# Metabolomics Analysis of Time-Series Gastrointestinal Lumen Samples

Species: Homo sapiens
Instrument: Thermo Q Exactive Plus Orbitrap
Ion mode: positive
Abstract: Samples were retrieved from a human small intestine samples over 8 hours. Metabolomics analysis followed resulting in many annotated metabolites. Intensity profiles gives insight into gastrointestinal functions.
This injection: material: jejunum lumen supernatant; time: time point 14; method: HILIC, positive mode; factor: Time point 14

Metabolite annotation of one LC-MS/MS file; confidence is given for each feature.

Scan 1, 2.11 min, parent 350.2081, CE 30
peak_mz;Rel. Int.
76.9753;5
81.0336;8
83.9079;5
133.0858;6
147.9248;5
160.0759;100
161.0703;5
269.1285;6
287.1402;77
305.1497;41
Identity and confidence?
Assigned ions: 305.1497 C16H21N2O4+, 287.1402 C16H19N2O3+, 269.1285 C16H17N2O2+, 160.0759 C10H10NO+, 81.0336 C5H5O+. Formula only (level 4): C18H27N3O4, [M+H]+.

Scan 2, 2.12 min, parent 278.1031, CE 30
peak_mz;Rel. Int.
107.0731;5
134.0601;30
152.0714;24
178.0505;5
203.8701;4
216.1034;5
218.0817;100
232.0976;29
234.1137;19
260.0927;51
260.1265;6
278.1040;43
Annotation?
Fragment formulas: 260.0927 C14H14NO4+, 234.1137 C13H16NO3+, 232.0976 C13H14NO3+, 218.0817 C12H12NO3+, 152.0714 C8H10NO2+, 134.0601 C8H8NO+. C14H16NO5+; most likely C14H15NO5 as [M+H]+. No structure assigned. Class: Benzene and substituted derivatives.

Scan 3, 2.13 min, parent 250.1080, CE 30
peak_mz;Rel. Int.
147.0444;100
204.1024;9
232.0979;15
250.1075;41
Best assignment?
Main product ions: 232.0979 C13H14NO3+, 204.1024 C12H14NO2+, 147.0444 C9H7O2+. C13H16NO4+; most likely C13H15NO4 as [M+H]+. No structure assigned.

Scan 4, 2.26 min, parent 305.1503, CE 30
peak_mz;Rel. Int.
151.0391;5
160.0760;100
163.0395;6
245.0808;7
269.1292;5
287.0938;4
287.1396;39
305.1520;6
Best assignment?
Fragment formulas: 287.1396 C16H19N2O3+, 269.1292 C16H17N2O2+, 245.0808 C14H13O4+, 163.0395 C9H7O3+, 160.0760 C10H10NO+, 151.0391 C8H7O3+. C16H21N2O4+; most likely C16H20N2O4 as [M+H]+. No structure assigned.
Possible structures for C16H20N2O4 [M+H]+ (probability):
- O=C(O)CCCCC(=O)NCCc1c[nH]c2ccc(O)cc12 (in silico) 17%
- COc1ccc2c(ccn2CCC(=O)NCCCC(=O)O)c1 4%
- something else 79%

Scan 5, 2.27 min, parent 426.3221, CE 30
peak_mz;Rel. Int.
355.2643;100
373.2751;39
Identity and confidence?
Fragments: 373.2751 C24H37O3+, 355.2643 C24H35O2+. Ion formula C24H44NO5+; adduct and structure open.

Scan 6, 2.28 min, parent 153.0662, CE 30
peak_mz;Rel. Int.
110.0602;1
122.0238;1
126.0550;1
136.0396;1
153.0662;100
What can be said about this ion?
Main product ions: 136.0396 C7H6NO2+, 126.0550 C6H8NO2+, 122.0238 C6H4NO2+, 110.0602 C6H8NO+. Best structure, with high confidence: N1-Methyl-2-pyridone-5-carboxamide, Cn1cc(C(N)=O)ccc1=O (C7H8N2O2, [M+H]+).
Possible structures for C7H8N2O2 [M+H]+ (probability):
- N1-Methyl-2-pyridone-5-carboxamide, Cn1cc(C(N)=O)ccc1=O 94%
- something else 6%

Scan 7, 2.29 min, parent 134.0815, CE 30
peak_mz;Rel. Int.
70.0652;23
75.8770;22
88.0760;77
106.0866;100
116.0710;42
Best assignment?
[M+H]+ of C5H11NO3: N,N-Bis(2-hydroxyethyl)formamide, O=CN(CCO)CCO, or an isomer much like it.
Possible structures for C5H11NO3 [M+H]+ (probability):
- N,N-Bis(2-hydroxyethyl)formamide, O=CN(CCO)CCO 30%
- something else 70%

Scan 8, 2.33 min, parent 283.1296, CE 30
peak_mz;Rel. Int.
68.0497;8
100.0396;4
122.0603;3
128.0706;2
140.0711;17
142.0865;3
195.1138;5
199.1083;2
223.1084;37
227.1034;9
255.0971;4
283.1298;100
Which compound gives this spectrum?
Fragment formulas: 223.1084 C11H15N2O3+, 140.0711 C7H10NO2+. Ion formula C13H19N2O5+; adduct and structure open.
